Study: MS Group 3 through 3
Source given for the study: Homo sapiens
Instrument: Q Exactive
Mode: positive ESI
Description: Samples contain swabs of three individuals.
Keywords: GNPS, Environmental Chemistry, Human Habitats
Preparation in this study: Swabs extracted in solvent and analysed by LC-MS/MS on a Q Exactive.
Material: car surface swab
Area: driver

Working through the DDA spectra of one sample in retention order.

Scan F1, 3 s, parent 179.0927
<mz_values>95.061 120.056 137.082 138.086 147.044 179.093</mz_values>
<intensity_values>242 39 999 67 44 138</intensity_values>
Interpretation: Ion formula C8H11N4O+; adduct and structure open.
Assigned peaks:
m/z 179.093 C8H11N4O+ (precursor)
m/z 137.082 C6H9N4+ (loss of C2H2O)
m/z 95.061 C5H7N2+ (loss of C3H4N2O)

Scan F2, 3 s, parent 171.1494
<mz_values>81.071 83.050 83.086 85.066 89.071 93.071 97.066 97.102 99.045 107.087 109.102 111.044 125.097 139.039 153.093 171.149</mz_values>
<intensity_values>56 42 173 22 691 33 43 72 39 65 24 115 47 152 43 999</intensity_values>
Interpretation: Likely formula C9H18N2O ([M+H]+, ion C9H19N2O+).
Assigned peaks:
m/z 171.149 C9H19N2O+ (precursor)
m/z 97.102 C7H13+ (loss of C2H6N2O)
m/z 93.071 C7H9+ (loss of C2H10N2O)
m/z 89.071 C3H9N2O+ (loss of C6H10)
m/z 83.086 C6H11+ (loss of C3H8N2O)
Structure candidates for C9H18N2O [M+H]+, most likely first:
3-Cyclohexyl-1,1-dimethylurea, CN(C)C(=O)NC1CCCCC1: 0.25
1-Cyclohexyl-3-ethylurea, CCNC(=O)NC1CCCCC1: 0.05
not listed: 0.70

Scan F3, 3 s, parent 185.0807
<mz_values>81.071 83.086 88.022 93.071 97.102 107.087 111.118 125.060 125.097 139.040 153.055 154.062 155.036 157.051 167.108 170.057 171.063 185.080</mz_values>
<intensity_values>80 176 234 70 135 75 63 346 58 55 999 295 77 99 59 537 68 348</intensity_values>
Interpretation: Likely formula C9H12O4 ([M+H]+, ion C9H13O4+).
Assigned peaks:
m/z 185.080 C9H13O4+ (precursor)
m/z 170.057 C8H10O4+•
m/z 154.062 C8H10O3+•
m/z 153.055 C8H9O3+ (loss of CH4O)
m/z 139.040 C7H7O3+ (loss of C2H6O)
m/z 125.060 C7H9O2+ (loss of C2H4O2)
m/z 97.102 C7H13+ (loss of C2O4)
m/z 83.086 C6H11+ (loss of C3H2O4)

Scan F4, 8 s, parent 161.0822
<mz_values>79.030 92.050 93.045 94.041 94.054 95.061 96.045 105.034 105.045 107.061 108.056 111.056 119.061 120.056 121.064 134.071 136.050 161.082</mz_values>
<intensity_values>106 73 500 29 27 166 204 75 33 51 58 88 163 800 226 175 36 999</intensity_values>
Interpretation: Ion formula C8H9N4+; adduct and structure open.
Assigned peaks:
m/z 161.082 C8H9N4+ (precursor)
m/z 134.071 C7H8N3+ (loss of HCN)
m/z 121.064 C6H7N3+•
m/z 120.056 C6H6N3+ (loss of C2H3N)
m/z 119.061 C7H7N2+ (loss of CH2N2)
m/z 108.056 C5H6N3+ (loss of C3H3N)
m/z 107.061 C6H7N2+ (loss of C2H2N2)
m/z 105.045 C6H5N2+ (loss of C2H4N2)
m/z 95.061 C5H7N2+ (loss of C3H2N2)
m/z 93.045 C5H5N2+ (loss of C3H4N2)
m/z 92.050 C6H6N+ (loss of C2H3N3)
m/z 79.030 C4H3N2+ (loss of C4H6N2)

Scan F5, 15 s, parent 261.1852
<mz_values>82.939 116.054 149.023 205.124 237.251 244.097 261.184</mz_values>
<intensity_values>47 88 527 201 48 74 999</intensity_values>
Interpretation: Not annotated.

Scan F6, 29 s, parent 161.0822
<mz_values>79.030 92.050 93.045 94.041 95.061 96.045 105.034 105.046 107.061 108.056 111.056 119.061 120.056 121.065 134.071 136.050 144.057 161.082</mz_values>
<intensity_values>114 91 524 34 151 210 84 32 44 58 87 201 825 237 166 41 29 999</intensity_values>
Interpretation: Ion formula C8H9N4+; adduct and structure open.
Assigned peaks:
m/z 161.082 C8H9N4+ (precursor)
m/z 134.071 C7H8N3+ (loss of HCN)
m/z 121.065 C6H7N3+•
m/z 120.056 C6H6N3+ (loss of C2H3N)
m/z 119.061 C7H7N2+ (loss of CH2N2)
m/z 108.056 C5H6N3+ (loss of C3H3N)
m/z 107.061 C6H7N2+ (loss of C2H2N2)
m/z 95.061 C5H7N2+ (loss of C3H2N2)
m/z 94.041 C4H4N3+ (loss of C4H5N)
m/z 93.045 C5H5N2+ (loss of C3H4N2)
m/z 92.050 C6H6N+ (loss of C2H3N3)
m/z 79.030 C4H3N2+ (loss of C4H6N2)

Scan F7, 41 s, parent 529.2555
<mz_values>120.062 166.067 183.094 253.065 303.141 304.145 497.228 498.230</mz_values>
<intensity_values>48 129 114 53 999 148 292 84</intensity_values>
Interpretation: No annotation.

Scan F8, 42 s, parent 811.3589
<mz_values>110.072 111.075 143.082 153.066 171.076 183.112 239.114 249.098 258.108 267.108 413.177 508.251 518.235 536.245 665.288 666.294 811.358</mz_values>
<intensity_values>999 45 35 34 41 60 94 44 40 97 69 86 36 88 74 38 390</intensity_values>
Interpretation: No annotation.

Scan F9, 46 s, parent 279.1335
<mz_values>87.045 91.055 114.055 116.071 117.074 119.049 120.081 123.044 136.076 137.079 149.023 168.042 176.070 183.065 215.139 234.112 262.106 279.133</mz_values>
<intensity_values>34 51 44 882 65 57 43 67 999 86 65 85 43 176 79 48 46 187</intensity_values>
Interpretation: C14H18N2O4, [M+H]+: tyrosyl-proline or an isomer (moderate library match). NC(Cc1ccc(O)cc1)C(=O)N1CCCC1C(=O)O.
Assigned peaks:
m/z 279.133 C14H19N2O4+ (precursor)
m/z 234.112 C13H16NO3+ (loss of CH3NO)
m/z 149.023 C8H5O3+ (loss of C6H14N2O)
m/z 136.076 C8H10NO+ (loss of C6H9NO3)
m/z 120.081 C8H10N+ (loss of C6H9NO4)
m/z 119.049 C8H7O+ (loss of C6H12N2O3)
m/z 116.071 C5H10NO2+ (loss of C9H9NO2)
m/z 114.055 C5H8NO2+ (loss of C9H11NO2)
m/z 91.055 C7H7+ (loss of C7H12N2O4)

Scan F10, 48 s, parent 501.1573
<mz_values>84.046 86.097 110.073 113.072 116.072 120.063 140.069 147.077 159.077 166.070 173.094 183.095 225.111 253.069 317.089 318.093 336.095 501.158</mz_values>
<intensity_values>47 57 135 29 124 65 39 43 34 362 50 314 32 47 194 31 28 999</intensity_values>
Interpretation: No confident match or formula.

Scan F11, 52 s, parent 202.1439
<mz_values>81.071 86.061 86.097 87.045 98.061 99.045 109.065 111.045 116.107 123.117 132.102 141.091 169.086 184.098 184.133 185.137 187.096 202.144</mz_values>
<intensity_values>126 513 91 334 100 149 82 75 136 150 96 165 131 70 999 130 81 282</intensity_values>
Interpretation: Likely formula C10H19NO3 ([M+H]+, ion C10H20NO3+).
Assigned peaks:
m/z 202.144 C10H20NO3+ (precursor)
m/z 184.133 C10H18NO2+ (loss of H2O)
m/z 141.091 C8H13O2+ (loss of C2H7NO)
m/z 132.102 C6H14NO2+ (loss of C4H6O)
m/z 123.117 C9H15+ (loss of CH5NO3)
m/z 116.107 C6H14NO+ (loss of C4H6O2)
m/z 111.045 C6H7O2+ (loss of C4H13NO)
m/z 109.065 C7H9O+ (loss of C3H11NO2)
m/z 99.045 C5H7O2+ (loss of C5H13NO)
m/z 98.061 C5H8NO+ (loss of C5H12O2)
m/z 87.045 C4H7O2+ (loss of C6H13NO)
m/z 86.097 C5H12N+ (loss of C5H8O3)
m/z 86.061 C4H8NO+ (loss of C6H12O2)
m/z 81.071 C6H9+ (loss of C4H11NO3)

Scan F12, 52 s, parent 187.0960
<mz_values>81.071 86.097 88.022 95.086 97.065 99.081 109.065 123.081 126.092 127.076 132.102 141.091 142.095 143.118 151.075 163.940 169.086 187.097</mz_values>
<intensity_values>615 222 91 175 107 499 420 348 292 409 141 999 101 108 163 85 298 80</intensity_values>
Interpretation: The ion is best explained as C9H15O4+.
Assigned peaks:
m/z 187.097 C9H15O4+ (precursor)
m/z 169.086 C9H13O3+ (loss of H2O)
m/z 151.075 C9H11O2+ (loss of 2 H2O)
m/z 141.091 C8H13O2+ (loss of CH2O2)
m/z 127.076 C7H11O2+ (loss of C2H4O2)
m/z 123.081 C8H11O+ (loss of CH2O2 + H2O)
m/z 109.065 C7H9O+ (loss of C2H6O3)
m/z 99.081 C6H11O+ (loss of C3H4O3)
m/z 97.065 C6H9O+ (loss of C3H6O3)
m/z 95.086 C7H11+ (loss of C2H4O4)
m/z 81.071 C6H9+ (loss of C3H6O4)

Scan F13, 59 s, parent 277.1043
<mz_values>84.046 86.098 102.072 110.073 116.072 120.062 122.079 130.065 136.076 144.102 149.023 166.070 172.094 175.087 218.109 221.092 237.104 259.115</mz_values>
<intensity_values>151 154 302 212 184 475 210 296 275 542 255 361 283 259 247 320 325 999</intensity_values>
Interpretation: No annotation.

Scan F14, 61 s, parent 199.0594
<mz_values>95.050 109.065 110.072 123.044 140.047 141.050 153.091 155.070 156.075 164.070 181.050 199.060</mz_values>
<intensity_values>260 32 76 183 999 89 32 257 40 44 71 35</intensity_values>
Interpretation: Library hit: Syringic acid; C9H10O5; [M+H]+; COc1cc(C(=O)O)cc(OC)c1O.
Assigned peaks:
m/z 199.060 C9H11O5+ (precursor)
m/z 181.050 C9H9O4+ (loss of H2O)
m/z 155.070 C8H11O3+ (loss of CO2)
m/z 140.047 C7H8O3+•
m/z 123.044 C7H7O2+ (loss of C2H4O3)
m/z 95.050 C6H7O+ (loss of C3H4O4)

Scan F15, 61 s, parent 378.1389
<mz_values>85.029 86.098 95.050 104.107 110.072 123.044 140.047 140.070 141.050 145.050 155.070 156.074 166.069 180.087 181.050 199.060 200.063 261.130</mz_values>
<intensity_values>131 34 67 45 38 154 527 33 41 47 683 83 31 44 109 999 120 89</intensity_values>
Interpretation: Glucosyringic acid, COc1cc(C(=O)O)cc(OC)c1OC1OC(CO)C(O)C(O)C1O or a close isomer (C15H20O10, [M+NH4]+).
Assigned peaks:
m/z 199.060 C9H11O5+ (loss of C6H13NO5)
m/z 181.050 C9H9O4+ (loss of C6H15NO6)
m/z 180.087 C6H14NO5+ (loss of C9H10O5)
m/z 155.070 C8H11O3+
m/z 145.050 C6H9O4+
m/z 140.047 C7H8O3+•
m/z 123.044 C7H7O2+
m/z 95.050 C6H7O+
m/z 85.029 C4H5O2+
Structure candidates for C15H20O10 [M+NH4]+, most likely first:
Glucosyringic acid, COc1cc(C(=O)O)cc(OC)c1OC1OC(CO)C(O)C(O)C1O: 0.40
Benzoic acid + 1O, 2MeO, O-Hex, COc1cc(C(=O)OC2OC(CO)C(O)C(O)C2O)cc(OC)c1O: 0.12
not listed: 0.48

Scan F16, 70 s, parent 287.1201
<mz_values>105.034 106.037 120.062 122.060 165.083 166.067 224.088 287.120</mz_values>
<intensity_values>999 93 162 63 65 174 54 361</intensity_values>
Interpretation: Not annotated.

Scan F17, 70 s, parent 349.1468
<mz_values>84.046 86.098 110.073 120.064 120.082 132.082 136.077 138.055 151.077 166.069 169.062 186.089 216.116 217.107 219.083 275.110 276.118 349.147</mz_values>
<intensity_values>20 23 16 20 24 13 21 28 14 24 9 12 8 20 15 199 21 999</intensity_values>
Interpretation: No confident match or formula.

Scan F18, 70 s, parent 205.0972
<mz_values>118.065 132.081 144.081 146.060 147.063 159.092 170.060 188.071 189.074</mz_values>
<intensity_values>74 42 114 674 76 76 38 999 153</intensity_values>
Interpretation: [M+H]+ of Tryptophan (C11H12N2O2); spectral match. NC(Cc1c[nH]c2ccccc12)C(=O)O Could also be O=C(O)CNCc1c[nH]c2ccccc12.
Assigned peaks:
m/z 188.071 C11H10NO2+ (loss of NH3)
m/z 170.060 C11H8NO+ (loss of H2O + NH3)
m/z 159.092 C10H11N2+ (loss of CH2O2)
m/z 146.060 C9H8NO+ (loss of C2H5NO)
m/z 144.081 C10H10N+ (loss of CH3NO2)
m/z 132.081 C9H10N+ (loss of C2H3NO2)
m/z 118.065 C8H8N+ (loss of C3H5NO2)

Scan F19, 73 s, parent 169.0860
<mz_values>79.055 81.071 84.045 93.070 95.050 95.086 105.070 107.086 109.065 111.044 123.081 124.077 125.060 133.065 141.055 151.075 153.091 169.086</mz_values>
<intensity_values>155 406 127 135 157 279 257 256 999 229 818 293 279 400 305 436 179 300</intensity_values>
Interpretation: Ion formula C9H13O3+; adduct and structure open.
Assigned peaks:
m/z 169.086 C9H13O3+ (precursor)
m/z 151.075 C9H11O2+ (loss of H2O)
m/z 141.055 C7H9O3+ (loss of C2H4)
m/z 133.065 C9H9O+ (loss of 2 H2O)
m/z 125.060 C7H9O2+ (loss of C2H4O)
m/z 123.081 C8H11O+ (loss of CH2O2)
m/z 111.044 C6H7O2+ (loss of C3H6O)
m/z 109.065 C7H9O+ (loss of C2H4O2)
m/z 107.086 C8H11+ (loss of CH2O3)
m/z 105.070 C8H9+ (loss of CH2O2 + H2O)
m/z 95.086 C7H11+ (loss of C2H2O3)
m/z 95.050 C6H7O+ (loss of C3H6O2)
m/z 93.070 C7H9+ (loss of C2H4O3)
m/z 81.071 C6H9+ (loss of C3H4O3)
m/z 79.055 C6H7+ (loss of C3H6O3)
Structure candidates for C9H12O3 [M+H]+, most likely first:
3-methyl-2-(3-oxobutyl)-2H-furan-5-one, CC(=O)CCC1OC(=O)C=C1C: 0.18
Epoxyoxophorone, CC1(C)CC(=O)C2OC2(C)C1=O: 0.04
2-(3-oxobutyl)cyclopentane-1,3-dione, CC(=O)CCC1C(=O)CCC1=O: 0.03
CC(=O)CCC1=C(C)COC1=O (in silico): 0.03
not listed: 0.72

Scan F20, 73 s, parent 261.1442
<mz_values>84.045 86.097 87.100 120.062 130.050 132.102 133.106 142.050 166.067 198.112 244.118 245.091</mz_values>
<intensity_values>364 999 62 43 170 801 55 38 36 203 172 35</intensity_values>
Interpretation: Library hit: gamma-Glutamylleucine; C11H20N2O5; [M+H]+; C(C(C)C)C(NC(=O)CCC(N)C(=O)O)C(=O)O. Isomers are not excluded.
Assigned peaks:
m/z 244.118 C11H18NO5+ (loss of NH3)
m/z 198.112 C10H16NO3+ (loss of CH5NO2)
m/z 142.050 C6H8NO3+ (loss of C5H13NO2)
m/z 132.102 C6H14NO2+ (loss of C5H7NO3)
m/z 130.050 C5H8NO3+ (loss of C6H13NO2)
m/z 86.097 C5H12N+ (loss of C6H9NO5)
m/z 84.045 C4H6NO+ (loss of C7H15NO4)

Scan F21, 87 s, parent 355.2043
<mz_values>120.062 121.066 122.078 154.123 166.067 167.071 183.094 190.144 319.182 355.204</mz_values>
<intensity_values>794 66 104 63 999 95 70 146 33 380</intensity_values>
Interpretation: No confident match or formula.

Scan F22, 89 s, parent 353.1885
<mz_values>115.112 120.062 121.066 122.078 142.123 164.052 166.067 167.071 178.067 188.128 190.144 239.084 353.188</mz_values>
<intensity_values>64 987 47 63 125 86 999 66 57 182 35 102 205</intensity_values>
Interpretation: No annotation.

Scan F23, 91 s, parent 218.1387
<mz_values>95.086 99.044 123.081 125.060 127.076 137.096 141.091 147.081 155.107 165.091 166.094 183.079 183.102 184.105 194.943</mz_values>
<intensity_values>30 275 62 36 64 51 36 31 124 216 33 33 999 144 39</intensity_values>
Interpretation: Likely formula C10H16O4 ([M+NH4]+, ion C10H20NO4+).
Assigned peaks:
m/z 183.102 C10H15O3+ (loss of H2O + NH3)
m/z 165.091 C10H13O2+ (loss of 2 H2O + NH3)
m/z 155.107 C9H15O2+ (loss of CH5NO2)
m/z 137.096 C9H13O+ (loss of CH7NO3)
m/z 127.076 C7H11O2+ (loss of C3H9NO2)
m/z 123.081 C8H11O+ (loss of C2H9NO3)
m/z 99.044 C5H7O2+ (loss of C5H13NO2)
Structure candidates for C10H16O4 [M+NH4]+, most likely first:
6,9-dioxo-decanoic acid, CC(=O)CCC(=O)CCCCC(=O)O: 0.18
not listed: 0.82

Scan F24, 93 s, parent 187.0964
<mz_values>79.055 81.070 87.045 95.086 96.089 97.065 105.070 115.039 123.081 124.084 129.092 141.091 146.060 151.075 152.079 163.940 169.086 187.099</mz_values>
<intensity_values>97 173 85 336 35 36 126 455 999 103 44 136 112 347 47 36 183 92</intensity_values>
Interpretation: Ion formula C9H15O4+; adduct and structure open.
Assigned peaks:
m/z 187.099 C9H15O4+ (precursor)
m/z 169.086 C9H13O3+ (loss of H2O)
m/z 151.075 C9H11O2+ (loss of 2 H2O)
m/z 141.091 C8H13O2+ (loss of CH2O2)
m/z 123.081 C8H11O+ (loss of CH2O2 + H2O)
m/z 115.039 C5H7O3+ (loss of C4H8O)
m/z 105.070 C8H9+ (loss of CH6O4)
m/z 95.086 C7H11+ (loss of C2H4O4)
m/z 87.045 C4H7O2+ (loss of C5H8O2)
m/z 81.070 C6H9+ (loss of C3H6O4)
m/z 79.055 C6H7+ (loss of C3H8O4)

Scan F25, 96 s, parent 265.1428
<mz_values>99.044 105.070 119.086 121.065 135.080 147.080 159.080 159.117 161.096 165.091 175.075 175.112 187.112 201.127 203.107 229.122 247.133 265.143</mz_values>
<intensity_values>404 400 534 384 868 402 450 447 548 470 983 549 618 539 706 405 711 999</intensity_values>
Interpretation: Formula only (level 4): ion C15H21O4+; adduct uncertain.
Assigned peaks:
m/z 265.143 C15H21O4+ (precursor)
m/z 247.133 C15H19O3+ (loss of H2O)
m/z 229.122 C15H17O2+ (loss of 2 H2O)
m/z 203.107 C13H15O2+ (loss of C2H6O2)
m/z 201.127 C14H17O+ (loss of CH2O2 + H2O)
m/z 187.112 C13H15O+ (loss of C2H6O3)
m/z 175.112 C12H15O+ (loss of C3H6O3)
m/z 175.075 C11H11O2+ (loss of C4H10O2)
m/z 165.091 C10H13O2+ (loss of C5H8O2)
m/z 161.096 C11H13O+ (loss of C4H8O3)
m/z 159.117 C12H15+ (loss of C3H6O4)
m/z 159.080 C11H11O+ (loss of C4H10O3)
m/z 147.080 C10H11O+ (loss of C5H10O3)
m/z 135.080 C9H11O+ (loss of C6H10O3)
m/z 121.065 C8H9O+ (loss of C7H12O3)
m/z 119.086 C9H11+ (loss of C6H10O4)
m/z 105.070 C8H9+ (loss of C7H12O4)
m/z 99.044 C5H7O2+ (loss of C10H14O2)

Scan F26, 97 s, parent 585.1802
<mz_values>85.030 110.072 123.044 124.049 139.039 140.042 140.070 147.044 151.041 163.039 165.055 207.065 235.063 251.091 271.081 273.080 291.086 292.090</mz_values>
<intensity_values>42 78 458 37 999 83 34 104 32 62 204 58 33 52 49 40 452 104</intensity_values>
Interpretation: Ion formula C26H33O15+; adduct and structure open.
Assigned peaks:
m/z 291.086 C15H15O6+
m/z 271.081 C12H15O7+
m/z 251.091 C13H15O5+
m/z 207.065 C11H11O4+
m/z 165.055 C9H9O3+
m/z 163.039 C9H7O3+
m/z 147.044 C9H7O2+
m/z 139.039 C7H7O3+
m/z 123.044 C7H7O2+

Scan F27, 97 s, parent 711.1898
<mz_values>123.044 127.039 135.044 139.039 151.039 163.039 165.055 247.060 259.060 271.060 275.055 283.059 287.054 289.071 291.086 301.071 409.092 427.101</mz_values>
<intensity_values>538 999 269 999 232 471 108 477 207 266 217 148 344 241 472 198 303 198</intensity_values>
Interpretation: Likely formula C35H34O16 ([M+H]+, ion C35H35O16+).
Assigned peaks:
m/z 427.101 C22H19O9+
m/z 409.092 C22H17O8+
m/z 301.071 C16H13O6+
m/z 291.086 C15H15O6+
m/z 289.071 C15H13O6+
m/z 287.054 C15H11O6+
m/z 283.059 C16H11O5+
m/z 275.055 C14H11O6+
m/z 271.060 C15H11O5+
m/z 259.060 C14H11O5+
m/z 247.060 C13H11O5+
m/z 165.055 C9H9O3+
m/z 163.039 C9H7O3+
m/z 151.039 C8H7O3+
m/z 139.039 C7H7O3+
m/z 135.044 C8H7O2+
m/z 127.039 C6H7O3+
m/z 123.044 C7H7O2+
Structure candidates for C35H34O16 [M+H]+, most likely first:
Oc1cc(O)c2c(c1)OC(c1ccc(O)c(O)c1)C(OC1OCC(O)C(O)C1O)C2c1c(O)cc(O)c2c1OC(c1ccc(O)c(O)c1)C(O)C2 (in silico): 0.16
Oc1cc(O)c2c(c1)OC(c1ccc(O)c(O)c1)C(O)C2c1c(OC2OCC(O)C(O)C2O)cc(O)c2c1OC(c1ccc(O)c(O)c1)C(O)C2: 0.06
not listed: 0.78

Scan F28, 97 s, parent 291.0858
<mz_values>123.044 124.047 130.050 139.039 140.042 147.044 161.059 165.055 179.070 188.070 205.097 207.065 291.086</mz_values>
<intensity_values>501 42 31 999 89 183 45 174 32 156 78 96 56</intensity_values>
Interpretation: epicatechin, C15H14O6, [M+H]+, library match (level 2). SMILES Oc1cc(O)c2c(c1)OC(c1ccc(O)c(O)c1)C(O)C2 The spectrum does not separate it from 3`,4,4`,5,7-Pentahydroxyflavan (Oc1cc(O)c2c(c1)OC(c1ccc(O)c(O)c1)CC2O). Possibly an in-source product of F26.
Assigned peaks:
m/z 291.086 C15H15O6+ (precursor)
m/z 207.065 C11H11O4+ (loss of C4H4O2)
m/z 179.070 C10H11O3+ (loss of C5H4O3)
m/z 165.055 C9H9O3+ (loss of C6H6O3)
m/z 161.059 C10H9O2+ (loss of C5H6O4)
m/z 147.044 C9H7O2+ (loss of C6H8O4)
m/z 139.039 C7H7O3+ (loss of C8H8O3)
m/z 123.044 C7H7O2+ (loss of C8H8O4)

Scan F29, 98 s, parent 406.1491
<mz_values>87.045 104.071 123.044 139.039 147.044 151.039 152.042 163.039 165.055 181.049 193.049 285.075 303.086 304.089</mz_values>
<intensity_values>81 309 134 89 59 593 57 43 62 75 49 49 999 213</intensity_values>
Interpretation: Likely formula C20H23NO8 ([M+H]+, ion C20H24NO8+).
Assigned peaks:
m/z 303.086 C16H15O6+ (loss of C4H9NO2)
m/z 285.075 C16H13O5+ (loss of C4H11NO3)
m/z 193.049 C10H9O4+
m/z 181.049 C9H9O4+
m/z 165.055 C9H9O3+
m/z 163.039 C9H7O3+
m/z 151.039 C8H7O3+
m/z 147.044 C9H7O2+
m/z 139.039 C7H7O3+
m/z 123.044 C7H7O2+
m/z 104.071 C4H10NO2+
m/z 87.045 C4H7O2+
Structure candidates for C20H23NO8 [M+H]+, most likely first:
O=C(O)CCCNCc1c(O)cc(O)c2c1OC(c1ccc(O)c(O)c1)C(O)C2 (in silico): 0.20
not listed: 0.80
